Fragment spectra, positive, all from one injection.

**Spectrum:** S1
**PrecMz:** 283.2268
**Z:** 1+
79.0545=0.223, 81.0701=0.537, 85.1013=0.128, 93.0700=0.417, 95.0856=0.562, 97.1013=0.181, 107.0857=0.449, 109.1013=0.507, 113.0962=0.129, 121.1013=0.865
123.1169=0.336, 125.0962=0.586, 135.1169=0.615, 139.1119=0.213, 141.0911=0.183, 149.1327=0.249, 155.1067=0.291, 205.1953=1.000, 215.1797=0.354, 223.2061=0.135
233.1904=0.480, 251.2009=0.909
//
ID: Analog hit: FA 15:1 methyl ester | [M+H]+ | delta +27.9949 | +CO. So [M+H]+ of C17H30O3. The link is tentative. RT 636 s.
Peaks:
79.0545 C6H7+
81.0701 C6H9+
85.1013 C6H13+ (loss of C11H18O3)
93.0700 C7H9+ (loss of C10H22O3)
95.0856 C7H11+ (loss of C10H20O3)
97.1013 C7H13+ (loss of C10H18O3)
107.0857 C8H11+ (loss of C9H20O3)
109.1013 C8H13+ (loss of C9H18O3)
113.0962 C7H13O+ (loss of C10H18O2)
123.1169 C9H15+ (loss of C8H16O3)
125.0962 C8H13O+ (loss of C9H18O2)
135.1169 C10H15+ (loss of C7H16O3)
139.1119 C9H15O+ (loss of C8H16O2)
141.0911 C8H13O2+ (loss of C9H18O)
149.1327 C11H17+ (loss of C6H14O3)
155.1067 C9H15O2+ (loss of C8H16O)
205.1953 C15H25+ (loss of C2H6O3)
223.2061 C15H27O+ (loss of C2H4O2)
233.1904 C16H25O+ (loss of CH6O2)
251.2009 C16H27O2+ (loss of CH4O)

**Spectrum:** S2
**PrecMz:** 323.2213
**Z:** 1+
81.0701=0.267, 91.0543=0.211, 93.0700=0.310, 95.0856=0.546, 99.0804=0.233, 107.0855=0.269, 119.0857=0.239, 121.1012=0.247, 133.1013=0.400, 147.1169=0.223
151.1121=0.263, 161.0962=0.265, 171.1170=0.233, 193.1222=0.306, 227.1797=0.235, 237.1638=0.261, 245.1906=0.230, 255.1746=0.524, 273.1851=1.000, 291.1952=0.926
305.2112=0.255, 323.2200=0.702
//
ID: No annotation. RT 603 s.

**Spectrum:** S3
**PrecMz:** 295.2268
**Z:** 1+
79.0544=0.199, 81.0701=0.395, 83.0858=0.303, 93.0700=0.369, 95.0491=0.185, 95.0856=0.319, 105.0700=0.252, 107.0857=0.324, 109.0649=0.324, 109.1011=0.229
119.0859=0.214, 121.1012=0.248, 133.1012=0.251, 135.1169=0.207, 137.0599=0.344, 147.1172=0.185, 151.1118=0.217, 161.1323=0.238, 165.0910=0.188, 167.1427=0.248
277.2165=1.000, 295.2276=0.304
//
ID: Ion formula C18H31O3+; adduct and structure open. RT 613 s.
Peaks:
79.0544 C6H7+
81.0701 C6H9+
83.0858 C6H11+
93.0700 C7H9+
95.0491 C6H7O+
95.0856 C7H11+
105.0700 C8H9+ (loss of C10H22O3)
107.0857 C8H11+ (loss of C10H20O3)
109.0649 C7H9O+ (loss of C11H22O2)
109.1011 C8H13+ (loss of C10H18O3)
119.0859 C9H11+ (loss of C9H20O3)
133.1012 C10H13+ (loss of C8H18O3)
135.1169 C10H15+ (loss of C8H16O3)
137.0599 C8H9O2+ (loss of C10H22O)
147.1172 C11H15+ (loss of C7H16O3)
151.1118 C10H15O+ (loss of C8H16O2)
161.1323 C12H17+ (loss of C6H14O3)
165.0910 C10H13O2+ (loss of C8H18O)
167.1427 C11H19O+ (loss of C7H12O2)
277.2165 C18H29O2+ (loss of H2O)
295.2276 C18H31O3+ (precursor)

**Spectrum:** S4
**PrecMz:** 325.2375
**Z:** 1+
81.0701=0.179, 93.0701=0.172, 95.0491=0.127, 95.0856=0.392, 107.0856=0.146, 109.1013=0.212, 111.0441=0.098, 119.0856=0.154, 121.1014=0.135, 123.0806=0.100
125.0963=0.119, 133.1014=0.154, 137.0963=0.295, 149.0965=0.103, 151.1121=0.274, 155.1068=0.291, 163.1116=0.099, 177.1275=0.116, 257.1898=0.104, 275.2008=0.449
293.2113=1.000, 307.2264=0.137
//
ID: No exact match. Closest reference: FA 18:2;O3 ([M+H-H2O]+ 311.2217), shifted by +14.0157 (+CH2). Ion formula C19H33O4+. The link is tentative. RT 608 s.
Peaks:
81.0701 C6H9+
93.0701 C7H9+
95.0491 C6H7O+
95.0856 C7H11+
107.0856 C8H11+
109.1013 C8H13+
119.0856 C9H11+
123.0806 C8H11O+
125.0963 C8H13O+
133.1014 C10H13+ (loss of C9H20O4)
137.0963 C9H13O+ (loss of C10H20O3)
149.0965 C10H13O+ (loss of C9H20O3)
151.1121 C10H15O+ (loss of C9H18O3)
163.1116 C11H15O+ (loss of C8H18O3)
177.1275 C12H17O+ (loss of C7H16O3)
257.1898 C18H25O+ (loss of CH8O3)
275.2008 C18H27O2+ (loss of CH6O2)
293.2113 C18H29O3+ (loss of CH4O)
307.2264 C19H31O3+ (loss of H2O)

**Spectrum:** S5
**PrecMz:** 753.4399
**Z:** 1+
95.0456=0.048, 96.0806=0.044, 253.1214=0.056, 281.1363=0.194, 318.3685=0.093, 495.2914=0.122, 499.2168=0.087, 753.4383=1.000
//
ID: Not annotated. RT 639 s.

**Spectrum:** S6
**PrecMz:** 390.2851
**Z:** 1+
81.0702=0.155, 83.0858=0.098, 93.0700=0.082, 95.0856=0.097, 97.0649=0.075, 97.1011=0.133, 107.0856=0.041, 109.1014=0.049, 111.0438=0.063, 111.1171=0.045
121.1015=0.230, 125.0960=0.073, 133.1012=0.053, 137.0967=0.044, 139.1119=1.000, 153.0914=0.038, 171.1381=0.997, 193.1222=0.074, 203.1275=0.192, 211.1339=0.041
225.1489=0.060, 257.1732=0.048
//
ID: Ion C20H40NO6+, likely [M+NH4]+ of C20H36O6; structure open. RT 635 s.
Peaks:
81.0702 C6H9+
83.0858 C6H11+
93.0700 C7H9+
95.0856 C7H11+
97.0649 C6H9O+
97.1011 C7H13+
107.0856 C8H11+
109.1014 C8H13+
111.0438 C6H7O2+
111.1171 C8H15+
125.0960 C8H13O+
133.1012 C10H13+
137.0967 C9H13O+
139.1119 C9H15O+
171.1381 C10H19O2+
193.1222 C12H17O2+ (loss of C8H23NO4)
203.1275 C10H19O4+ (loss of C10H21NO2)
211.1339 C12H19O3+ (loss of C8H21NO3)

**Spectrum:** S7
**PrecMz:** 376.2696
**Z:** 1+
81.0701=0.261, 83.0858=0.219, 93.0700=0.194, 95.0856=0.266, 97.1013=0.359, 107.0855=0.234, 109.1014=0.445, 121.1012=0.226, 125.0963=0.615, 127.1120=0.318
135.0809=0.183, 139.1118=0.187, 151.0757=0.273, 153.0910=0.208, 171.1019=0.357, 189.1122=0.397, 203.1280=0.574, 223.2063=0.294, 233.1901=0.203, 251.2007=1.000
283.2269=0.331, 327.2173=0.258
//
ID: Ion formula C19H38NO6+; adduct and structure open. RT 629 s.
Peaks:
81.0701 C6H9+
83.0858 C6H11+
93.0700 C7H9+
95.0856 C7H11+
97.1013 C7H13+
107.0855 C8H11+
109.1014 C8H13+
125.0963 C8H13O+
127.1120 C8H15O+
135.0809 C9H11O+
139.1118 C9H15O+
151.0757 C9H11O2+
153.0910 C9H13O2+
171.1019 C9H15O3+
189.1122 C9H17O4+ (loss of C10H21NO2)
203.1280 C10H19O4+ (loss of C9H19NO2)
223.2063 C15H27O+ (loss of C4H11NO5)
233.1901 C16H25O+ (loss of C3H13NO5)
251.2007 C16H27O2+ (loss of C3H11NO4)
283.2269 C17H31O3+ (loss of C2H7NO3)
327.2173 C18H31O5+ (loss of CH7NO)

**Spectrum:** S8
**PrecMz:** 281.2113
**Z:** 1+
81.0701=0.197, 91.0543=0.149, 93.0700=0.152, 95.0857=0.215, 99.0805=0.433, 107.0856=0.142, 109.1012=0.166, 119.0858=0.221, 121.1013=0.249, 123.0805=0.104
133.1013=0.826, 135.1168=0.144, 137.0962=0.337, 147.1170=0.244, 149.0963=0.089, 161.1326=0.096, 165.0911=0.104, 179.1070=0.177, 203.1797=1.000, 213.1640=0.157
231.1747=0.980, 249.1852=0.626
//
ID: Ion formula C17H29O3+; adduct and structure open. RT 625 s.
Peaks:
81.0701 C6H9+
91.0543 C7H7+ (loss of C10H22O3)
93.0700 C7H9+ (loss of C10H20O3)
95.0857 C7H11+ (loss of C10H18O3)
99.0805 C6H11O+ (loss of C11H18O2)
107.0856 C8H11+ (loss of C9H18O3)
109.1012 C8H13+ (loss of C9H16O3)
119.0858 C9H11+ (loss of C8H18O3)
123.0805 C8H11O+ (loss of C9H18O2)
133.1013 C10H13+ (loss of C7H16O3)
135.1168 C10H15+ (loss of C7H14O3)
137.0962 C9H13O+ (loss of C8H16O2)
147.1170 C11H15+ (loss of C6H14O3)
149.0963 C10H13O+ (loss of C7H16O2)
161.1326 C12H17+ (loss of C5H12O3)
165.0911 C10H13O2+ (loss of C7H16O)
179.1070 C11H15O2+ (loss of C6H14O)
203.1797 C15H23+ (loss of C2H6O3)
213.1640 C16H21+ (loss of CH8O3)
231.1747 C16H23O+ (loss of CH6O2)
249.1852 C16H25O2+ (loss of CH4O)

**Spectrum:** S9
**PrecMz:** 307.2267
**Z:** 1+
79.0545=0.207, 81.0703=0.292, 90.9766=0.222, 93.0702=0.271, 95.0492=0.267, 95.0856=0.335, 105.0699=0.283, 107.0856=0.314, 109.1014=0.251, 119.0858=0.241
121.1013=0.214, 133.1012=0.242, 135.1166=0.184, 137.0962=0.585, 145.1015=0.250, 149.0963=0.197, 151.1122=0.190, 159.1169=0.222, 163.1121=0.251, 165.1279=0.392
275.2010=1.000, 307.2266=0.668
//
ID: Ion C19H31O3+, likely [M+H]+ of C19H30O3; structure open. Likely class: Fatty Acyls. RT 618 s.
Peaks:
79.0545 C6H7+
81.0703 C6H9+
93.0702 C7H9+
95.0492 C6H7O+
95.0856 C7H11+
105.0699 C8H9+
107.0856 C8H11+
109.1014 C8H13+ (loss of C11H18O3)
119.0858 C9H11+ (loss of C10H20O3)
133.1012 C10H13+ (loss of C9H18O3)
135.1166 C10H15+ (loss of C9H16O3)
137.0962 C9H13O+ (loss of C10H18O2)
145.1015 C11H13+ (loss of C8H18O3)
149.0963 C10H13O+ (loss of C9H18O2)
151.1122 C10H15O+ (loss of C9H16O2)
159.1169 C12H15+ (loss of C7H16O3)
163.1121 C11H15O+ (loss of C8H16O2)
165.1279 C11H17O+ (loss of C8H14O2)
275.2010 C18H27O2+ (loss of CH4O)
307.2266 C19H31O3+ (precursor)

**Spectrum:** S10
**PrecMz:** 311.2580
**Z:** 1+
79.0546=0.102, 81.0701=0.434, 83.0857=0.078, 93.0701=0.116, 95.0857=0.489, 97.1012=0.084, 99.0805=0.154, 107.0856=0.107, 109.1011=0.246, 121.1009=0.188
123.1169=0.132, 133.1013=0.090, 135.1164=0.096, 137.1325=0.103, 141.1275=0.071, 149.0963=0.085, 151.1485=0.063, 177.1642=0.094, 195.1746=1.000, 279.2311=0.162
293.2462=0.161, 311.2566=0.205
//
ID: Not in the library, but it fragments like FA 18:3;O offset by +16.0313 = +CH4. Formula C19H34O3, [M+H]+. Treat the relationship as a lead only. RT 634 s.
Peaks:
79.0546 C6H7+
81.0701 C6H9+
83.0857 C6H11+
93.0701 C7H9+
95.0857 C7H11+
97.1012 C7H13+
99.0805 C6H11O+
107.0856 C8H11+
109.1011 C8H13+
123.1169 C9H15+ (loss of C10H20O3)
133.1013 C10H13+ (loss of C9H22O3)
135.1164 C10H15+ (loss of C9H20O3)
137.1325 C10H17+ (loss of C9H18O3)
151.1485 C11H19+ (loss of C8H16O3)
177.1642 C13H21+ (loss of C6H14O3)
195.1746 C13H23O+ (loss of C6H12O2)
311.2566 C19H35O3+ (precursor)

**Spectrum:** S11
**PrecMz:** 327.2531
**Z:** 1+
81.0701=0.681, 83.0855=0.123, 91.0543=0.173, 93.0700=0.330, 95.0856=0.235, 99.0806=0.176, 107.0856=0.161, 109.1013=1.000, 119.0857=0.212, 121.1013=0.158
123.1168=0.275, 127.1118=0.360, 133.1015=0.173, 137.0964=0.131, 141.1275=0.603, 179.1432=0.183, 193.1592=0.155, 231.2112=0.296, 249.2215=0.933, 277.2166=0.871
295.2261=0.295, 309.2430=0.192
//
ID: Ion C19H35O4+, likely [M+H]+ of C19H34O4; structure open. RT 627 s.
Peaks:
81.0701 C6H9+
83.0855 C6H11+
91.0543 C7H7+
93.0700 C7H9+
95.0856 C7H11+
99.0806 C6H11O+
107.0856 C8H11+
109.1013 C8H13+
119.0857 C9H11+
123.1168 C9H15+
127.1118 C8H15O+
133.1015 C10H13+ (loss of C9H22O4)
137.0964 C9H13O+ (loss of C10H22O3)
141.1275 C9H17O+ (loss of C10H18O3)
179.1432 C12H19O+ (loss of C7H16O3)
193.1592 C13H21O+ (loss of C6H14O3)
231.2112 C17H27+ (loss of C2H8O4)
249.2215 C17H29O+ (loss of C2H6O3)
277.2166 C18H29O2+ (loss of CH6O2)
295.2261 C18H31O3+ (loss of CH4O)
309.2430 C19H33O3+ (loss of H2O)

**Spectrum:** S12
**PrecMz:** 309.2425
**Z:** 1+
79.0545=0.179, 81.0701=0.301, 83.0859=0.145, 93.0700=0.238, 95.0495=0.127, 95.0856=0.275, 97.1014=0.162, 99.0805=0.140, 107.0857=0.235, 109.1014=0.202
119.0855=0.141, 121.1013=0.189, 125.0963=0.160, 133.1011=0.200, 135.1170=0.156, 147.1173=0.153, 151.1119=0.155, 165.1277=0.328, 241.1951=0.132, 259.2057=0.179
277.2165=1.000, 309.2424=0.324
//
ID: Ion formula C19H33O3+; adduct and structure open. Likely class: Fatty Acyls. RT 613 s.
Peaks:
79.0545 C6H7+
81.0701 C6H9+
83.0859 C6H11+
93.0700 C7H9+
95.0495 C6H7O+
95.0856 C7H11+
97.1014 C7H13+
99.0805 C6H11O+
107.0857 C8H11+
109.1014 C8H13+
119.0855 C9H11+ (loss of C10H22O3)
125.0963 C8H13O+ (loss of C11H20O2)
133.1011 C10H13+ (loss of C9H20O3)
135.1170 C10H15+ (loss of C9H18O3)
147.1173 C11H15+ (loss of C8H18O3)
151.1119 C10H15O+ (loss of C9H18O2)
165.1277 C11H17O+ (loss of C8H16O2)
241.1951 C18H25+ (loss of CH8O3)
259.2057 C18H27O+ (loss of CH6O2)
277.2165 C18H29O2+ (loss of CH4O)
309.2424 C19H33O3+ (precursor)

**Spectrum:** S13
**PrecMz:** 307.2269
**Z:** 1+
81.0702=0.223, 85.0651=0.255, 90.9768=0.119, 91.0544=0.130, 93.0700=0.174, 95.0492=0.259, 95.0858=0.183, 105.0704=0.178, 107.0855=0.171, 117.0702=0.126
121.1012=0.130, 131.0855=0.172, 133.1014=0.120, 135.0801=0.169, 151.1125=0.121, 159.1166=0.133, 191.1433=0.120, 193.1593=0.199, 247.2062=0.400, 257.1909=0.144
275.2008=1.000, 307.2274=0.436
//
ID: Ion C19H31O3+, likely [M+H]+ of C19H30O3; structure open. RT 623 s.
Peaks:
81.0702 C6H9+
85.0651 C5H9O+
91.0544 C7H7+
93.0700 C7H9+
95.0492 C6H7O+
95.0858 C7H11+
105.0704 C8H9+
107.0855 C8H11+
117.0702 C9H9+ (loss of C10H22O3)
131.0855 C10H11+ (loss of C9H20O3)
133.1014 C10H13+ (loss of C9H18O3)
135.0801 C9H11O+ (loss of C10H20O2)
151.1125 C10H15O+ (loss of C9H16O2)
159.1166 C12H15+ (loss of C7H16O3)
191.1433 C13H19O+ (loss of C6H12O2)
193.1593 C13H21O+ (loss of C6H10O2)
247.2062 C17H27O+ (loss of C2H4O2)
257.1909 C18H25O+ (loss of CH6O2)
275.2008 C18H27O2+ (loss of CH4O)
307.2274 C19H31O3+ (precursor)

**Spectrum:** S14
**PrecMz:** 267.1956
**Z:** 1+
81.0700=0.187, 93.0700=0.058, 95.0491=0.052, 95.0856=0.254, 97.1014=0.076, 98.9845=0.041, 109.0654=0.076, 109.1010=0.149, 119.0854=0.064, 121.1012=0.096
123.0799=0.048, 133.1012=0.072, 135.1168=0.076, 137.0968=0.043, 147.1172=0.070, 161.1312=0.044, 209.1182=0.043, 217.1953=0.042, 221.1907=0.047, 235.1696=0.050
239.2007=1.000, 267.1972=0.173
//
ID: Ion formula C16H27O3+; adduct and structure open. RT 617 s.
Peaks:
81.0700 C6H9+ (loss of C10H18O3)
93.0700 C7H9+ (loss of C9H18O3)
95.0491 C6H7O+ (loss of C10H20O2)
95.0856 C7H11+ (loss of C9H16O3)
97.1014 C7H13+ (loss of C9H14O3)
109.0654 C7H9O+ (loss of C9H18O2)
109.1010 C8H13+ (loss of C8H14O3)
119.0854 C9H11+ (loss of C7H16O3)
123.0799 C8H11O+ (loss of C8H16O2)
133.1012 C10H13+ (loss of C6H14O3)
135.1168 C10H15+ (loss of C6H12O3)
137.0968 C9H13O+ (loss of C7H14O2)
147.1172 C11H15+ (loss of C5H12O3)
209.1182 C12H17O3+ (loss of C4H10)
221.1907 C15H25O+ (loss of CH2O2)
235.1696 C15H23O2+ (loss of CH4O)
239.2007 C15H27O2+ (loss of CO)
267.1972 C16H27O3+ (precursor)

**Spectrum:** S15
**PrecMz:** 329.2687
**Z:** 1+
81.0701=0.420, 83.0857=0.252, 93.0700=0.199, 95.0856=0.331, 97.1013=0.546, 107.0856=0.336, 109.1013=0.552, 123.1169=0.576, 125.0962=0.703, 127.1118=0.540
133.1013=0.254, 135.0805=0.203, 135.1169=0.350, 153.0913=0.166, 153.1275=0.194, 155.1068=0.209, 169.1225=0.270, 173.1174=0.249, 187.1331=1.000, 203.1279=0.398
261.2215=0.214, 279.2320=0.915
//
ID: Ion C19H37O4+, likely [M+H]+ of C19H36O4; structure open. RT 619 s.
Peaks:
81.0701 C6H9+
83.0857 C6H11+
93.0700 C7H9+
95.0856 C7H11+
97.1013 C7H13+
107.0856 C8H11+
109.1013 C8H13+
123.1169 C9H15+
125.0962 C8H13O+
127.1118 C8H15O+
133.1013 C10H13+ (loss of C9H24O4)
135.0805 C9H11O+ (loss of C10H26O3)
135.1169 C10H15+ (loss of C9H22O4)
153.0913 C9H13O2+ (loss of C10H24O2)
153.1275 C10H17O+ (loss of C9H20O3)
155.1068 C9H15O2+ (loss of C10H22O2)
169.1225 C10H17O2+ (loss of C9H20O2)
173.1174 C9H17O3+ (loss of C10H20O)
187.1331 C10H19O3+ (loss of C9H18O)
203.1279 C10H19O4+ (loss of C9H18)
261.2215 C18H29O+ (loss of CH8O3)
279.2320 C18H31O2+ (loss of CH6O2)

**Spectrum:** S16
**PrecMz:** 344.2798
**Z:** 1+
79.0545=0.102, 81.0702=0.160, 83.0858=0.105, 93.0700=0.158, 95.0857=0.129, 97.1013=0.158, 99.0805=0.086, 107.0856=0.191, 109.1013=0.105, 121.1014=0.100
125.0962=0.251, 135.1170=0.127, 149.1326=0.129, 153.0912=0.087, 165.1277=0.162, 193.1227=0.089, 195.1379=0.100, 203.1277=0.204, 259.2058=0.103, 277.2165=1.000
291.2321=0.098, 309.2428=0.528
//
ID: Ion formula C19H38NO4+; adduct and structure open. RT 613 s.
Peaks:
79.0545 C6H7+
81.0702 C6H9+
83.0858 C6H11+
93.0700 C7H9+
95.0857 C7H11+
97.1013 C7H13+
99.0805 C6H11O+
107.0856 C8H11+
109.1013 C8H13+
125.0962 C8H13O+
135.1170 C10H15+
149.1326 C11H17+ (loss of C8H21NO4)
153.0912 C9H13O2+ (loss of C10H25NO2)
165.1277 C11H17O+ (loss of C8H21NO3)
203.1277 C10H19O4+ (loss of C9H19N)
259.2058 C18H27O+ (loss of CH11NO3)
277.2165 C18H29O2+ (loss of CH9NO2)
291.2321 C19H31O2+ (loss of 2 H2O + NH3)
309.2428 C19H33O3+ (loss of H2O + NH3)

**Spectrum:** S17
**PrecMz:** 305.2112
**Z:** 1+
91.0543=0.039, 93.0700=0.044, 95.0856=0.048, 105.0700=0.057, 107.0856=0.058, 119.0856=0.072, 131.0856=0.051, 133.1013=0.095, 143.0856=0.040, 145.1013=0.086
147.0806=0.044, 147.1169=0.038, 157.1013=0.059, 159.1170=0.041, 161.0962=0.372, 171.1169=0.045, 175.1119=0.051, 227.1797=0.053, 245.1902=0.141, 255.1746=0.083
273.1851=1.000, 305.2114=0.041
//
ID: Ion formula C19H29O3+; adduct and structure open. RT 611 s.
Possible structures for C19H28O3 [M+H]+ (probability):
20% CCC=CC=C1C(=O)C=CC1CCCCCCCC(=O)OC
80% something else
Peaks:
93.0700 C7H9+
95.0856 C7H11+
105.0700 C8H9+
107.0856 C8H11+ (loss of C11H18O3)
119.0856 C9H11+ (loss of C10H18O3)
131.0856 C10H11+ (loss of C9H18O3)
133.1013 C10H13+ (loss of C9H16O3)
145.1013 C11H13+ (loss of C8H16O3)
147.0806 C10H11O+ (loss of C9H18O2)
157.1013 C12H13+ (loss of C7H16O3)
159.1170 C12H15+ (loss of C7H14O3)
161.0962 C11H13O+ (loss of C8H16O2)
171.1169 C13H15+ (loss of C6H14O3)
175.1119 C12H15O+ (loss of C7H14O2)
227.1797 C17H23+ (loss of C2H6O3)
245.1902 C17H25O+ (loss of C2H4O2)
255.1746 C18H23O+ (loss of CH6O2)
273.1851 C18H25O2+ (loss of CH4O)
305.2114 C19H29O3+ (precursor)

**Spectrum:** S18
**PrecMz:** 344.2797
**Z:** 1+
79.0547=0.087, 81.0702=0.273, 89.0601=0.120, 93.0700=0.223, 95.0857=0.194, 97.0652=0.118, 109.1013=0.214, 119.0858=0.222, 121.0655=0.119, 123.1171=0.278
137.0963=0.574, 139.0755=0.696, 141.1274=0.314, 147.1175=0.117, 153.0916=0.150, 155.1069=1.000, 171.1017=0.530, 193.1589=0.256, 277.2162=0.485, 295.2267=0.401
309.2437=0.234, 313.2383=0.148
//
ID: Ion formula C19H38NO4+; adduct and structure open. RT 635 s.
Peaks:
79.0547 C6H7+
81.0702 C6H9+
93.0700 C7H9+
95.0857 C7H11+
97.0652 C6H9O+
109.1013 C8H13+
119.0858 C9H11+
121.0655 C8H9O+
123.1171 C9H15+
137.0963 C9H13O+
139.0755 C8H11O2+
141.1274 C9H17O+
147.1175 C11H15+ (loss of C8H23NO4)
153.0916 C9H13O2+ (loss of C10H25NO2)
155.1069 C9H15O2+ (loss of C10H23NO2)
171.1017 C9H15O3+ (loss of C10H23NO)
277.2162 C18H29O2+ (loss of CH9NO2)
295.2267 C18H31O3+ (loss of CH7NO)
309.2437 C19H33O3+ (loss of H2O + NH3)
313.2383 C18H33O4+ (loss of CH5N)

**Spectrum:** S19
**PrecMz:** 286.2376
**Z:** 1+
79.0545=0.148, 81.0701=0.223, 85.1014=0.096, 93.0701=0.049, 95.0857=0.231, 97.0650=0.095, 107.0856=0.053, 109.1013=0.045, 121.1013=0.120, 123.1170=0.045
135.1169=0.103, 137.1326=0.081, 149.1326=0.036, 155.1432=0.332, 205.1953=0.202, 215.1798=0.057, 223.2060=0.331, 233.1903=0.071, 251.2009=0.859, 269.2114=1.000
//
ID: Ion formula C16H32NO3+; adduct and structure open. RT 605 s.
Peaks:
79.0545 C6H7+
81.0701 C6H9+
85.1014 C6H13+
93.0701 C7H9+ (loss of C9H23NO3)
95.0857 C7H11+ (loss of C9H21NO3)
97.0650 C6H9O+ (loss of C10H23NO2)
107.0856 C8H11+ (loss of C8H21NO3)
109.1013 C8H13+ (loss of C8H19NO3)
123.1170 C9H15+ (loss of C7H17NO3)
135.1169 C10H15+ (loss of C6H17NO3)
137.1326 C10H17+ (loss of C6H15NO3)
155.1432 C10H19O+ (loss of C6H13NO2)
205.1953 C15H25+ (loss of CH7NO3)
215.1798 C16H23+ (loss of H9NO3)
223.2060 C15H27O+ (loss of CH5NO2)
233.1903 C16H25O+ (loss of 2 H2O + NH3)
251.2009 C16H27O2+ (loss of H2O + NH3)
269.2114 C16H29O3+ (loss of NH3)

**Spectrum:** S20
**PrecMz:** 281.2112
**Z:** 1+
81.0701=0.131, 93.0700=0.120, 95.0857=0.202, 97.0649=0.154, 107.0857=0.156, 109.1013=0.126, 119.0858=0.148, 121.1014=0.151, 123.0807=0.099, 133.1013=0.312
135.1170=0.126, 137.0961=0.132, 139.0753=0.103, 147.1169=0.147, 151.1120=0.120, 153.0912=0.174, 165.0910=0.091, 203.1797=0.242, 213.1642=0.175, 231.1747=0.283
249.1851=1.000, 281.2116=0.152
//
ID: Ion formula C17H29O3+; adduct and structure open. RT 607 s.
Peaks:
81.0701 C6H9+
93.0700 C7H9+ (loss of C10H20O3)
95.0857 C7H11+ (loss of C10H18O3)
97.0649 C6H9O+ (loss of C11H20O2)
107.0857 C8H11+ (loss of C9H18O3)
109.1013 C8H13+ (loss of C9H16O3)
119.0858 C9H11+ (loss of C8H18O3)
123.0807 C8H11O+ (loss of C9H18O2)
133.1013 C10H13+ (loss of C7H16O3)
135.1170 C10H15+ (loss of C7H14O3)
137.0961 C9H13O+ (loss of C8H16O2)
139.0753 C8H11O2+ (loss of C9H18O)
147.1169 C11H15+ (loss of C6H14O3)
151.1120 C10H15O+ (loss of C7H14O2)
153.0912 C9H13O2+ (loss of C8H16O)
165.0910 C10H13O2+ (loss of C7H16O)
203.1797 C15H23+ (loss of C2H6O3)
213.1642 C16H21+ (loss of CH8O3)
231.1747 C16H23O+ (loss of CH6O2)
249.1851 C16H25O2+ (loss of CH4O)
281.2116 C17H29O3+ (precursor)

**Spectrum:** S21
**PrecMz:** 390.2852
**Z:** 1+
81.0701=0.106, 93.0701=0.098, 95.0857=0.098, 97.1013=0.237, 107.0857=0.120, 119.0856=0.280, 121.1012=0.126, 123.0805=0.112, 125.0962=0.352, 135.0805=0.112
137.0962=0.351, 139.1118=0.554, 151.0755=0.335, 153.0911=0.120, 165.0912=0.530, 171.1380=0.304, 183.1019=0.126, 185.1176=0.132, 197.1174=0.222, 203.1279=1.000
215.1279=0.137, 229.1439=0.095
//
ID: Ion C20H40NO6+, likely [M+NH4]+ of C20H36O6; structure open. Likely class: Fatty Acyls. RT 641 s.
Peaks:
81.0701 C6H9+
93.0701 C7H9+
95.0857 C7H11+
97.1013 C7H13+
107.0857 C8H11+
119.0856 C9H11+
123.0805 C8H11O+
125.0962 C8H13O+
135.0805 C9H11O+
137.0962 C9H13O+
139.1118 C9H15O+
151.0755 C9H11O2+
153.0911 C9H13O2+
165.0912 C10H13O2+
171.1380 C10H19O2+
183.1019 C10H15O3+
185.1176 C10H17O3+
197.1174 C11H17O3+ (loss of C9H23NO3)
203.1279 C10H19O4+ (loss of C10H21NO2)
215.1279 C11H19O4+ (loss of C9H21NO2)
229.1439 C12H21O4+ (loss of C8H19NO2)

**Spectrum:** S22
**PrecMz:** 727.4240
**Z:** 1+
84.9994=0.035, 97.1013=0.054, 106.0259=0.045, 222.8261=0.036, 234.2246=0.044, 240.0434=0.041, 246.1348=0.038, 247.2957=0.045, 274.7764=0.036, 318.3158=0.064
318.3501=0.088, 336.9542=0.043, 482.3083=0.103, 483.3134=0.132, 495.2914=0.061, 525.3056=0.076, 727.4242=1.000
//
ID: No annotation. RT 622 s.

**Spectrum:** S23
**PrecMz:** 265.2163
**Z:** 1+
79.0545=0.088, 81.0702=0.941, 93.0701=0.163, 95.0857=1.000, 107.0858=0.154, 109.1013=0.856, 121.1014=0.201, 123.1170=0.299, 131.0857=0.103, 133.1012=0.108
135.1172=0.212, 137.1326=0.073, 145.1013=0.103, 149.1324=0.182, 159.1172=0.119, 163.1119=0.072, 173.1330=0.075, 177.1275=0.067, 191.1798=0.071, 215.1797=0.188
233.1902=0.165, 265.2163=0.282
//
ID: Ion formula C17H29O2+; adduct and structure open. Likely class: Fatty Acyls. RT 639 s.
Peaks:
79.0545 C6H7+ (loss of C11H22O2)
81.0702 C6H9+ (loss of C11H20O2)
93.0701 C7H9+ (loss of C10H20O2)
95.0857 C7H11+ (loss of C10H18O2)
107.0858 C8H11+ (loss of C9H18O2)
109.1013 C8H13+ (loss of C9H16O2)
123.1170 C9H15+ (loss of C8H14O2)
131.0857 C10H11+ (loss of C7H18O2)
133.1012 C10H13+ (loss of C7H16O2)
135.1172 C10H15+ (loss of C7H14O2)
137.1326 C10H17+ (loss of C7H12O2)
145.1013 C11H13+ (loss of C6H16O2)
149.1324 C11H17+ (loss of C6H12O2)
163.1119 C11H15O+ (loss of C6H14O)
177.1275 C12H17O+ (loss of C5H12O)
191.1798 C14H23+ (loss of C3H6O2)
215.1797 C16H23+ (loss of CH6O2)
233.1902 C16H25O+ (loss of CH4O)
265.2163 C17H29O2+ (precursor)

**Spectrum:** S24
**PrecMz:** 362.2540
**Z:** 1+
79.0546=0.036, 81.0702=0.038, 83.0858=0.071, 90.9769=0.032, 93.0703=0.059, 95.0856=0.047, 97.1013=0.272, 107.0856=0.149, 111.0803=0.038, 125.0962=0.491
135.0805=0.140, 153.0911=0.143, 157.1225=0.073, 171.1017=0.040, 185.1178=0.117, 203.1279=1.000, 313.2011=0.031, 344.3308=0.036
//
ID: Ion C18H36NO6+, likely [M+NH4]+ of C18H32O6; structure open. Likely class: Fatty Acyls. RT 625 s.
Peaks:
83.0858 C6H11+
93.0703 C7H9+
95.0856 C7H11+
97.1013 C7H13+
107.0856 C8H11+
125.0962 C8H13O+
135.0805 C9H11O+
153.0911 C9H13O2+
157.1225 C9H17O2+
171.1017 C9H15O3+ (loss of C9H21NO3)
185.1178 C10H17O3+ (loss of C8H19NO3)
203.1279 C10H19O4+ (loss of C8H17NO2)

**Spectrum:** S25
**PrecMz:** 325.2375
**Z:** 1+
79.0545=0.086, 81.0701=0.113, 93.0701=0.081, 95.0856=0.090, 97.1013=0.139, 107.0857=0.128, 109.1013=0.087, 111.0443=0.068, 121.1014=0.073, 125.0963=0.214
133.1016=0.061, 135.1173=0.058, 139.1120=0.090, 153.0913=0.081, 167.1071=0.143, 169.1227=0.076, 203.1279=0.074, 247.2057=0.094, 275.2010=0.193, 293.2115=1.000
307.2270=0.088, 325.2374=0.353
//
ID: Ion C19H33O4+, likely [M+H]+ of C19H32O4; structure open. Likely class: Fatty Acyls. RT 621 s.
Peaks:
79.0545 C6H7+
81.0701 C6H9+
93.0701 C7H9+
95.0856 C7H11+
97.1013 C7H13+
107.0857 C8H11+
109.1013 C8H13+
111.0443 C6H7O2+
125.0963 C8H13O+
133.1016 C10H13+ (loss of C9H20O4)
135.1173 C10H15+ (loss of C9H18O4)
139.1120 C9H15O+ (loss of C10H18O3)
153.0913 C9H13O2+ (loss of C10H20O2)
167.1071 C10H15O2+ (loss of C9H18O2)
169.1227 C10H17O2+ (loss of C9H16O2)
203.1279 C10H19O4+ (loss of C9H14)
247.2057 C17H27O+ (loss of C2H6O3)
275.2010 C18H27O2+ (loss of CH6O2)
293.2115 C18H29O3+ (loss of CH4O)
307.2270 C19H31O3+ (loss of H2O)
325.2374 C19H33O4+ (precursor)

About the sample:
Instrument: Q Exactive
Preparation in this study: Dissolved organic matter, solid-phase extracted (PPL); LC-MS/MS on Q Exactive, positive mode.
Sample: material: dissolved organic matter; method: Q Exactive, positive mode, MS2
Dataset: DOM Interlab-LCMS Lab1
